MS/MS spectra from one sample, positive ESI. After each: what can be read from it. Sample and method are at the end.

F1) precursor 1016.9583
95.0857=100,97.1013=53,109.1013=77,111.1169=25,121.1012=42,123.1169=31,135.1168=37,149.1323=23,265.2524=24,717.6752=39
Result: triacylglycerol; TG 62:2; C65H122O6; [M+NH4]+. Retention time: 73.8 min.
Peak assignments: 95.0857: C7H11+; 97.1013: C7H13+; 109.1013: C8H13+; 111.1169: C8H15+; 121.1012: C9H13+; 123.1169: C9H15+; 135.1168: C10H15+; 149.1323: C11H17+; 265.2524: C18H33O+; 717.6752: C47H89O4+

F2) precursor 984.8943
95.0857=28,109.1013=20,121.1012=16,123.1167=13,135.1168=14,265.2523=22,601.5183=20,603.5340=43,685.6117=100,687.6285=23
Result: Level 3: TG 60:4 | C63H114O6 | [M+NH4]+. Retention time: 72.2 min.
Peak assignments: 95.0857: C7H11+; 109.1013: C8H13+; 121.1012: C9H13+; 123.1167: C9H15+; 135.1168: C10H15+; 265.2523: C18H33O+; 601.5183: C39H69O4+; 603.5340: C39H71O4+; 685.6117: C45H81O4+; 687.6285: C45H83O4+

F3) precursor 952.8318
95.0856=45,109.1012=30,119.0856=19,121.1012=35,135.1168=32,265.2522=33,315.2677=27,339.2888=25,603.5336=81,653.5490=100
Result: Lipid: TG 58:6 (C61H106O6, [M+NH4]+). Retention time: 70.5 min.
Peak assignments: 95.0856: C7H11+; 109.1012: C8H13+; 119.0856: C9H11+; 121.1012: C9H13+; 135.1168: C10H15+; 265.2522: C18H33O+; 315.2677: C22H35O+; 339.2888: C21H39O3+; 603.5336: C39H71O4+; 653.5490: C43H73O4+

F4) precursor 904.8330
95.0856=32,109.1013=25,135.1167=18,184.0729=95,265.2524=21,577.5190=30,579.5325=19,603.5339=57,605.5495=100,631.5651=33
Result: triacylglycerol; TG 54:2; C57H106O6; [M+NH4]+. Retention time: 71.7 min.
Peak assignments: 95.0856: C7H11+; 109.1013: C8H13+; 135.1167: C10H15+; 265.2524: C18H33O+; 577.5190: C37H69O4+; 579.5325: C37H71O4+; 603.5339: C39H71O4+; 605.5495: C39H73O4+; 631.5651: C41H75O4+

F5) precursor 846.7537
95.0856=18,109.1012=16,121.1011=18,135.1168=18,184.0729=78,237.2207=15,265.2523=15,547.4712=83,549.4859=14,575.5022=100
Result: [M+NH4]+ of TG 50:3, C53H96O6 (rule-based lipid annotation). Sum composition; the individual chains are not resolved. Retention time: 69.1 min.
Peak assignments: 95.0856: C7H11+; 109.1012: C8H13+; 121.1011: C9H13+; 135.1168: C10H15+; 237.2207: C16H29O+; 265.2523: C18H33O+; 547.4712: C35H63O4+; 549.4859: C35H65O4+; 575.5022: C37H67O4+

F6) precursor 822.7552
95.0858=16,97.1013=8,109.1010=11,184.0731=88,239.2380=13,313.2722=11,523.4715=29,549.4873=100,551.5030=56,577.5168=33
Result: Lipid: TG 48:1 (C51H96O6, [M+NH4]+). Retention time: 70.1 min.
Peak assignments: 95.0858: C7H11+; 97.1013: C7H13+; 109.1010: C8H13+; 239.2380: C16H31O+; 313.2722: C19H37O3+; 523.4715: C33H63O4+; 549.4873: C35H65O4+; 551.5030: C35H67O4+; 577.5168: C37H69O4+

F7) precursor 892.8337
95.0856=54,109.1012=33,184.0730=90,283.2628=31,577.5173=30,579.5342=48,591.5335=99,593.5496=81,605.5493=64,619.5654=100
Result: Level 3: TG 53:1 | C56H106O6 | [M+NH4]+. Retention time: 71.8 min.
Peak assignments: 95.0856: C7H11+; 109.1012: C8H13+; 283.2628: C18H35O2+; 577.5173: C37H69O4+; 579.5342: C37H71O4+; 591.5335: C38H71O4+; 593.5496: C38H73O4+; 605.5493: C39H73O4+; 619.5654: C40H75O4+

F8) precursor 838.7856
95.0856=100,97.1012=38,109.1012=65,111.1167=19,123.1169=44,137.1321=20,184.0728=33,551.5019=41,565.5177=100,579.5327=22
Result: [M+NH4]+ of TG 49:0, C52H100O6 (rule-based lipid annotation). Sum composition; the individual chains are not resolved. Retention time: 70.9 min.
Peak assignments: 95.0856: C7H11+; 97.1012: C7H13+; 109.1012: C8H13+; 111.1167: C8H15+; 123.1169: C9H15+; 137.1321: C10H17+; 551.5019: C35H67O4+; 565.5177: C36H69O4+; 579.5327: C37H71O4+

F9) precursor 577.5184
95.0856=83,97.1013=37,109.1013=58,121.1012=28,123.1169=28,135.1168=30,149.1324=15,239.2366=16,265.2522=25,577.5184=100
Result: Ion formula C37H69O4+; adduct and structure open. Likely class: Glycerolipids. (p = 1.00). Retention time: 70.7 min.
Peak assignments: 95.0856: C7H11+; 97.1013: C7H13+; 109.1013: C8H13+; 121.1012: C9H13+; 123.1169: C9H15+; 135.1168: C10H15+; 149.1324: C11H17+; 239.2366: C16H31O+; 265.2522: C18H33O+; 577.5184: C37H69O4+ (precursor)

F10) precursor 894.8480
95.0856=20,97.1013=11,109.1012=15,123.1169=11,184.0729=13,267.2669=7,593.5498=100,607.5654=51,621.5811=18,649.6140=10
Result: Lipid: TG 53:0 (C56H108O6, [M+NH4]+). Sum composition; the individual chains are not resolved. Retention time: 72.4 min.
Peak assignments: 95.0856: C7H11+; 97.1013: C7H13+; 109.1012: C8H13+; 123.1169: C9H15+; 267.2669: C18H35O+; 593.5498: C38H73O4+; 607.5654: C39H75O4+; 621.5811: C40H77O4+; 649.6140: C42H81O4+

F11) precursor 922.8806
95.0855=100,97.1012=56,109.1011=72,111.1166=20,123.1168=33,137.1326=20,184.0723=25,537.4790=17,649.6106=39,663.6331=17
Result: Ion C58H116NO6+, likely [M+NH4]+ of C58H112O6; structure open. Likely class: Glycerolipids. (p = 0.98). Retention time: 73.1 min.
Peak assignments: 95.0855: C7H11+; 97.1012: C7H13+; 109.1011: C8H13+; 111.1166: C8H15+; 123.1168: C9H15+; 137.1326: C10H17+; 184.0723: C9H12O4+•; 649.6106: C42H81O4+

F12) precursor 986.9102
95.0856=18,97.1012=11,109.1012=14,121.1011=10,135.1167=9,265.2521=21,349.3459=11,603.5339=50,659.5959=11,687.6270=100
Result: Level 3: TG 60:3 | C63H116O6 | [M+NH4]+. Retention time: 72.6 min.
Peak assignments: 95.0856: C7H11+; 97.1012: C7H13+; 109.1012: C8H13+; 121.1011: C9H13+; 135.1167: C10H15+; 265.2521: C18H33O+; 349.3459: C24H45O+; 603.5339: C39H71O4+; 659.5959: C43H79O4+; 687.6270: C45H83O4+

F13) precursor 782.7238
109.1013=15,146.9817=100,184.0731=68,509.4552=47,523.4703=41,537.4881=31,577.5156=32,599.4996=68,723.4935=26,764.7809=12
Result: [M+NH4]+ of TG 45:0, C48H92O6 (rule-based lipid annotation). Retention time: 69.2 min.
Peak assignments: 109.1013: C8H13+; 509.4552: C32H61O4+; 523.4703: C33H63O4+; 537.4881: C34H65O4+

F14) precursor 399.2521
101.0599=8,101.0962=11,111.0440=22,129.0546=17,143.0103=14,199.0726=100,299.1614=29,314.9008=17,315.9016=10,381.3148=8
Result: Tentative: Tri(butoxyethyl)phosphate (C18H39O7P, [M+H]+), CCCCOCCOP(=O)(OCCOCCCC)OCCOCCCC, or a close isomer. Belongs to Organic acids and derivatives / Organic phosphoric acids and derivatives. Retention time: 78.6 min.
Peak assignments: 101.0962: C6H13O+; 143.0103: C2H8O5P+; 199.0726: C6H16O5P+; 299.1614: C12H28O6P+

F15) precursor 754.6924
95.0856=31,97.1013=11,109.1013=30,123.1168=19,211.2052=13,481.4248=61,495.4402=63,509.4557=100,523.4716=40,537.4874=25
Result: Level 3: TG 43:0 | C46H88O6 | [M+NH4]+. Retention time: 68.2 min.
Peak assignments: 95.0856: C7H11+; 97.1013: C7H13+; 109.1013: C8H13+; 123.1168: C9H15+; 211.2052: C14H27O+; 481.4248: C30H57O4+; 495.4402: C31H59O4+; 509.4557: C32H61O4+; 523.4716: C33H63O4+; 537.4874: C34H65O4+

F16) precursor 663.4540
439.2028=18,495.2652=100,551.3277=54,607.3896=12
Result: [M+H]+, C42H63O4P, CC(C)(C)c1ccc(OP(=O)(Oc2ccc(C(C)(C)C)cc2C(C)(C)C)Oc2ccc(C(C)(C)C)cc2C(C)(C)C)c(C(C)(C)C)c1, Tris(2,4-di-tert-butylphenyl)phosphate [level 2]. Belongs to Organic phosphoric acids and derivatives. Retention time: 71.7 min.
Peak assignments: 439.2028: C26H32O4P+; 495.2652: C30H40O4P+; 551.3277: C34H48O4P+; 607.3896: C38H56O4P+

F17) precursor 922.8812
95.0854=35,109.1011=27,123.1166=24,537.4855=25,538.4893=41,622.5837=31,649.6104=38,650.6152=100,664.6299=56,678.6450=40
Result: [M+NH4]+ of TG 55:0, C58H112O6 (rule-based lipid annotation). Retention time: 73.0 min.
Peak assignments: 95.0854: C7H11+; 109.1011: C8H13+; 123.1166: C9H15+; 537.4855: C34H65O4+; 649.6104: C42H81O4+

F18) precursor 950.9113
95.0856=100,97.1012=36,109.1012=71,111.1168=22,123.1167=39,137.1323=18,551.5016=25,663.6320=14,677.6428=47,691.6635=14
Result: triacylglycerol; TG 57:0; C60H116O6; [M+NH4]+. Retention time: 73.5 min.
Peak assignments: 95.0856: C7H11+; 97.1012: C7H13+; 109.1012: C8H13+; 111.1168: C8H15+; 123.1167: C9H15+; 137.1323: C10H17+; 551.5016: C35H67O4+; 677.6428: C44H85O4+

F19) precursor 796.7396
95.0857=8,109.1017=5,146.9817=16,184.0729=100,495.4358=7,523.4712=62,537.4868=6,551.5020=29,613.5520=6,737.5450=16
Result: [M+NH4]+ of TG 46:0, C49H94O6 (rule-based lipid annotation). Retention time: 70.0 min.
Peak assignments: 95.0857: C7H11+; 109.1017: C8H13+; 523.4712: C33H63O4+; 537.4868: C34H65O4+; 551.5020: C35H67O4+

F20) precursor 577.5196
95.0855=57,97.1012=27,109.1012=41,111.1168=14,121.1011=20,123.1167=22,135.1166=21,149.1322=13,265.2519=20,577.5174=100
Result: Ion formula C37H69O4+; adduct and structure open. Likely class: Glycerolipids. (p = 1.00). Retention time: 71.7 min.
Peak assignments: 95.0855: C7H11+; 97.1012: C7H13+; 109.1012: C8H13+; 111.1168: C8H15+; 121.1011: C9H13+; 123.1167: C9H15+; 135.1166: C10H15+; 149.1322: C11H17+; 265.2519: C18H33O+; 577.5174: C37H69O4+ (precursor)

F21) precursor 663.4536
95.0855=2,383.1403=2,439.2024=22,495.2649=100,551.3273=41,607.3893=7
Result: [M+H]+, C42H63O4P, CC(C)(C)c1ccc(OP(=O)(Oc2ccc(C(C)(C)C)cc2C(C)(C)C)Oc2ccc(C(C)(C)C)cc2C(C)(C)C)c(C(C)(C)C)c1, Tris(2,4-di-tert-butylphenyl)phosphate [level 2]. Class: Organic acids and derivatives > Organic phosphoric acids and derivatives. Retention time: 67.5 min.
Peak assignments: 383.1403: C22H24O4P+; 439.2024: C26H32O4P+; 495.2649: C30H40O4P+; 551.3273: C34H48O4P+; 607.3893: C38H56O4P+

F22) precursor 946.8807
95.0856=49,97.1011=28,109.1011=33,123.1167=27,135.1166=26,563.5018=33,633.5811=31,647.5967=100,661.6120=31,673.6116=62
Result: [M+NH4]+ of TG 57:2, C60H112O6 (rule-based lipid annotation). Retention time: 72.5 min.
Peak assignments: 95.0856: C7H11+; 97.1011: C7H13+; 109.1011: C8H13+; 123.1167: C9H15+; 135.1166: C10H15+; 563.5018: C36H67O4+; 633.5811: C41H77O4+; 647.5967: C42H79O4+; 661.6120: C43H81O4+; 673.6116: C44H81O4+

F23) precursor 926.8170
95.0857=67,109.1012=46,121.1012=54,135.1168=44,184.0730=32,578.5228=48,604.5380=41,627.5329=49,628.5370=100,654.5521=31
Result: triacylglycerol; TG 56:5; C59H104O6; [M+NH4]+. Retention time: 70.4 min.
Peak assignments: 95.0857: C7H11+; 109.1012: C8H13+; 121.1012: C9H13+; 135.1168: C10H15+; 627.5329: C41H71O4+

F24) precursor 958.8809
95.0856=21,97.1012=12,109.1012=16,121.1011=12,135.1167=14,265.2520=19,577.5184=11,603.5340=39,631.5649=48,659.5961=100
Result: Lipid: TG 58:3 (C61H112O6, [M+NH4]+). Retention time: 72.0 min.
Peak assignments: 95.0856: C7H11+; 97.1012: C7H13+; 109.1012: C8H13+; 121.1011: C9H13+; 135.1167: C10H15+; 265.2520: C18H33O+; 577.5184: C37H69O4+; 603.5340: C39H71O4+; 631.5649: C41H75O4+; 659.5961: C43H79O4+

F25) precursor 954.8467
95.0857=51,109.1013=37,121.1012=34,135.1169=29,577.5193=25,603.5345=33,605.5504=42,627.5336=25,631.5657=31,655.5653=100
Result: [M+NH4]+ of TG 58:5, C61H108O6 (rule-based lipid annotation). Sum composition; the individual chains are not resolved. Retention time: 71.1 min.
Peak assignments: 95.0857: C7H11+; 109.1013: C8H13+; 121.1012: C9H13+; 135.1169: C10H15+; 577.5193: C37H69O4+; 603.5345: C39H71O4+; 605.5504: C39H73O4+; 627.5336: C41H71O4+; 631.5657: C41H75O4+; 655.5653: C43H75O4+

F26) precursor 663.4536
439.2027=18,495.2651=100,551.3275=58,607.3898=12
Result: Tris(2,4-di-tert-butylphenyl)phosphate, C42H63O4P, [M+H]+, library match (level 2). SMILES CC(C)(C)c1ccc(OP(=O)(Oc2ccc(C(C)(C)C)cc2C(C)(C)C)Oc2ccc(C(C)(C)C)cc2C(C)(C)C)c(C(C)(C)C)c1. Class: Organic acids and derivatives > Organic phosphoric acids and derivatives. Retention time: 69.6 min.
Peak assignments: 439.2027: C26H32O4P+; 495.2651: C30H40O4P+; 551.3275: C34H48O4P+; 607.3898: C38H56O4P+

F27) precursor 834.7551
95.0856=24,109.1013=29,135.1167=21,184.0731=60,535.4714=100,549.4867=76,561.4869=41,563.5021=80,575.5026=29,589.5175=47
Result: Lipid: TG 49:2 (C52H96O6, [M+NH4]+). Sum composition; the individual chains are not resolved. Retention time: 69.5 min.
Peak assignments: 95.0856: C7H11+; 109.1013: C8H13+; 135.1167: C10H15+; 535.4714: C34H63O4+; 549.4867: C35H65O4+; 561.4869: C36H65O4+; 563.5021: C36H67O4+; 575.5026: C37H67O4+; 589.5175: C38H69O4+

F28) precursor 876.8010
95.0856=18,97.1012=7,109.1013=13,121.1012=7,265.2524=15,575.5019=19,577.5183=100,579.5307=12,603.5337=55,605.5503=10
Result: triacylglycerol; TG 52:2; C55H102O6; [M+NH4]+. Retention time: 70.9 min.
Peak assignments: 95.0856: C7H11+; 97.1012: C7H13+; 109.1013: C8H13+; 121.1012: C9H13+; 265.2524: C18H33O+; 575.5019: C37H67O4+; 577.5183: C37H69O4+; 603.5337: C39H71O4+; 605.5503: C39H73O4+

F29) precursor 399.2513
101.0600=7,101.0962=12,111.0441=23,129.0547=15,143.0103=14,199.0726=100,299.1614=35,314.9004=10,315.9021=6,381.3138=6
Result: Tentative: Tri(butoxyethyl)phosphate (C18H39O7P, [M+H]+), CCCCOCCOP(=O)(OCCOCCCC)OCCOCCCC, or a close isomer. Belongs to Organic acids and derivatives / Organic phosphoric acids and derivatives. Retention time: 77.1 min.
Peak assignments: 101.0962: C6H13O+; 143.0103: C2H8O5P+; 199.0726: C6H16O5P+; 299.1614: C12H28O6P+

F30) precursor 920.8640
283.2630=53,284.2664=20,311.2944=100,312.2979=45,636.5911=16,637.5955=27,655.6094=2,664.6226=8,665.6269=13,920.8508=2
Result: Ion formula C58H114NO6+; adduct and structure open. (p = 0.97). Retention time: 72.1 min.
Peak assignments: 283.2630: C18H35O2+; 311.2944: C20H39O2+; 636.5911: C40H78NO4+; 664.6226: C42H82NO4+

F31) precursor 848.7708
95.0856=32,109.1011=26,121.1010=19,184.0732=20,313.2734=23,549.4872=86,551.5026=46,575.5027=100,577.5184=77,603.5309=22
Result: Level 3: TG 50:2 | C53H98O6 | [M+NH4]+. Retention time: 70.2 min.
Peak assignments: 95.0856: C7H11+; 109.1011: C8H13+; 121.1010: C9H13+; 313.2734: C19H37O3+; 549.4872: C35H65O4+; 551.5026: C35H67O4+; 575.5027: C37H67O4+; 577.5184: C37H69O4+

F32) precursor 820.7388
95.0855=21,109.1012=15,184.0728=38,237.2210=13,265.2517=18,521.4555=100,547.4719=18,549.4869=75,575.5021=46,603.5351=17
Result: Level 3: TG 48:2 | C51H94O6 | [M+NH4]+. Only the total of carbons and double bonds is known. Retention time: 69.0 min.
Peak assignments: 95.0855: C7H11+; 109.1012: C8H13+; 237.2210: C16H29O+; 265.2517: C18H33O+; 521.4555: C33H61O4+; 547.4719: C35H63O4+; 549.4869: C35H65O4+; 575.5021: C37H67O4+; 603.5351: C39H71O4+

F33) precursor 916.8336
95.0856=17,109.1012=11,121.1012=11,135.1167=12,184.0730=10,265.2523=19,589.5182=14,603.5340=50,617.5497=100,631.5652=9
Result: [M+NH4]+ of TG 55:3, C58H106O6 (rule-based lipid annotation). Sum composition; the individual chains are not resolved. Retention time: 71.0 min.
Peak assignments: 95.0856: C7H11+; 109.1012: C8H13+; 121.1012: C9H13+; 135.1167: C10H15+; 265.2523: C18H33O+; 589.5182: C38H69O4+; 603.5340: C39H71O4+; 617.5497: C40H73O4+; 631.5652: C41H75O4+

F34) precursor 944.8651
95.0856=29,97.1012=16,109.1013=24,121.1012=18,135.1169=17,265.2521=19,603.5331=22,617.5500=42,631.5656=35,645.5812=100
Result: Level 3: TG 57:3 | C60H110O6 | [M+NH4]+. Retention time: 71.9 min.
Peak assignments: 95.0856: C7H11+; 97.1012: C7H13+; 109.1013: C8H13+; 121.1012: C9H13+; 135.1169: C10H15+; 265.2521: C18H33O+; 603.5331: C39H71O4+; 617.5500: C40H73O4+; 631.5656: C41H75O4+; 645.5812: C42H77O4+

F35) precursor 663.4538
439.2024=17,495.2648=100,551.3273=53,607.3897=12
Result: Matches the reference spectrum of Tris(2,4-di-tert-butylphenyl)phosphate. Formula C42H63O4P, ion [M+H]+, structure CC(C)(C)c1ccc(OP(=O)(Oc2ccc(C(C)(C)C)cc2C(C)(C)C)Oc2ccc(C(C)(C)C)cc2C(C)(C)C)c(C(C)(C)C)c1. Belongs to Organic acids and derivatives / Organic phosphoric acids and derivatives. Retention time: 72.7 min.
Peak assignments: 439.2024: C26H32O4P+; 495.2648: C30H40O4P+; 551.3273: C34H48O4P+; 607.3897: C38H56O4P+

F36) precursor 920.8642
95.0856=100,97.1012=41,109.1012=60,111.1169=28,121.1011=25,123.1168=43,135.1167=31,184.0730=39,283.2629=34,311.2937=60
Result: Lipid: TG 55:1 (C58H110O6, [M+NH4]+). Retention time: 72.5 min.
Peak assignments: 95.0856: C7H11+; 97.1012: C7H13+; 109.1012: C8H13+; 111.1169: C8H15+; 121.1011: C9H13+; 123.1168: C9H15+; 135.1167: C10H15+; 283.2629: C18H35O2+; 311.2937: C20H39O2+

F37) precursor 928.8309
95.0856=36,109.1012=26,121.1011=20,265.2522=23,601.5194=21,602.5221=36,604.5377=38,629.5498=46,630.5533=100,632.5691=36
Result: Lipid: TG 56:4 (C59H106O6, [M+NH4]+). Retention time: 70.9 min.
Peak assignments: 95.0856: C7H11+; 109.1012: C8H13+; 121.1011: C9H13+; 265.2522: C18H33O+; 601.5194: C39H69O4+; 629.5498: C41H73O4+

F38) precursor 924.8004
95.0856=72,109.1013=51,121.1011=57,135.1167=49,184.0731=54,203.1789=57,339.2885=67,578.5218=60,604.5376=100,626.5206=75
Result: Lipid: TG 56:6 (C59H102O6, [M+NH4]+). Retention time: 70.0 min.
Peak assignments: 95.0856: C7H11+; 109.1013: C8H13+; 121.1011: C9H13+; 135.1167: C10H15+; 203.1789: C15H23+; 339.2885: C21H39O3+

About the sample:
Sample origin: Homo sapiens
Instrument: LTQ Orbitrap Velos
Study design: Human Calu-3 lung cells were infected with pandemic H1N1 influenza virus (Cal04) or mock-infected, and lipids were profiled over a time course. Five biological replicates per condition and time point were collected.
Strain: Calu-3
Treatment: mock infection
Extract: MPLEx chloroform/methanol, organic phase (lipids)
Time: 0 h
Material: cultured lung cells, lipid extract
Method: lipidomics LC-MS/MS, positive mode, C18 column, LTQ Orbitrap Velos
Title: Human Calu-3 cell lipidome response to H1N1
